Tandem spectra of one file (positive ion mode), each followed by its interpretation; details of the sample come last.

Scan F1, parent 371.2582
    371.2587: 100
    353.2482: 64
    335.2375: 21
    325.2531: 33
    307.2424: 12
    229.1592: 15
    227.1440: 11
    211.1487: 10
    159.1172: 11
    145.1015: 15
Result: Composition C24H35O3+; not identified further. Elutes at 3.8 min.

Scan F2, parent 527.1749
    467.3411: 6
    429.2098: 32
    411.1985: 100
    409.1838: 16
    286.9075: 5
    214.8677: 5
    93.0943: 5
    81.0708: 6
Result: Not annotated. Elutes at 4.2 min.

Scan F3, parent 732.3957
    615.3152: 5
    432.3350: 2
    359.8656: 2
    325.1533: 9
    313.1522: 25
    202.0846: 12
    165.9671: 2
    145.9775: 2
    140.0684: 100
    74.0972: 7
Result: No annotation. Elutes at 4.3 min.

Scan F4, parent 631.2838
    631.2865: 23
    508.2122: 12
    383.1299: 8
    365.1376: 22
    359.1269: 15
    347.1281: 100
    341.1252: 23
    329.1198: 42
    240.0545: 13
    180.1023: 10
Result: Unknown. Elutes at 4.3 min.

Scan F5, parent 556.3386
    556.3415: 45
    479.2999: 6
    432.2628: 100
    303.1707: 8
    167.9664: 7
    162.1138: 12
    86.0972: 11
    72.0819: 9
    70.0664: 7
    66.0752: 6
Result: No confident match or formula. Elutes at 3.4 min.

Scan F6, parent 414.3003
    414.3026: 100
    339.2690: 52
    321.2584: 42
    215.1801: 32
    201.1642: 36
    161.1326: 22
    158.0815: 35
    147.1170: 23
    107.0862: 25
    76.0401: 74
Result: Level 2: Glycoursodeoxycholic acid | C26H43NO5 | [M+H-2H2O]+ | CC(CCC(=O)NCC(=O)O)C1CCC2C3C(O)CC4CC(O)CCC4(C)C3CCC12C Regioisomers cannot be ruled out by MS2. Elutes at 4.3 min.

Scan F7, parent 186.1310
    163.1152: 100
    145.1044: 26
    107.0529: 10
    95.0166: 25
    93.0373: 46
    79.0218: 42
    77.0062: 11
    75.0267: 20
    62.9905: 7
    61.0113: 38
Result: No confident match or formula. Elutes at 3.5 min.

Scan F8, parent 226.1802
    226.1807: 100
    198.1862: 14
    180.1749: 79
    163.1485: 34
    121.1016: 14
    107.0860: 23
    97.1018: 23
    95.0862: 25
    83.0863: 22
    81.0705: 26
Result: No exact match. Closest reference: FA 13:1;O2 ([M+H-H2O]+ 227.1642), shifted by -0.9840 (+HN -O). Ion formula C13H24NO2+. Suggests O replaced by NH (such as acid to amide). The scaffold is a hypothesis. Elutes at 3.8 min.

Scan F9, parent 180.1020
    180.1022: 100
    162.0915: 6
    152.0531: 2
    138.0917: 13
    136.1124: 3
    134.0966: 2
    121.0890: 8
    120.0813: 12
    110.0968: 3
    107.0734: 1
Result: Composition C10H14NO2+; not identified further. May be an in-source fragment. Elutes at 3.8 min.

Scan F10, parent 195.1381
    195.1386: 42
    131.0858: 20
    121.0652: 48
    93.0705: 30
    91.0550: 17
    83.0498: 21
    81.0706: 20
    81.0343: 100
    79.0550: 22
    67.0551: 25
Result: Composition C12H19O2+; not identified further. Elutes at 3.5 min.

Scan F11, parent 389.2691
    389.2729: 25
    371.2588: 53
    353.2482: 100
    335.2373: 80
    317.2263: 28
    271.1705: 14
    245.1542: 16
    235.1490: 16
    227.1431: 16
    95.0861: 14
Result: Composition C24H37O4+; not identified further. Elutes at 4.0 min.

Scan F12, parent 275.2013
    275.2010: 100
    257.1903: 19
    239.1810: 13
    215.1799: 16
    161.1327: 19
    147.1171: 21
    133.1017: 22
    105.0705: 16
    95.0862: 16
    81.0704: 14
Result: Composition C18H27O2+; not identified further. Elutes at 4.2 min.

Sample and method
Source: Homo sapiens
Instrument: Q Exactive
Run details: extract: methanol-water (1:1); material: feces; method: C18 reverse phase, ESI positive, Q Exactive; time: visit T3; treatment: anti-inflammatory diet; clinical group: rheumatoid arthritis
Title: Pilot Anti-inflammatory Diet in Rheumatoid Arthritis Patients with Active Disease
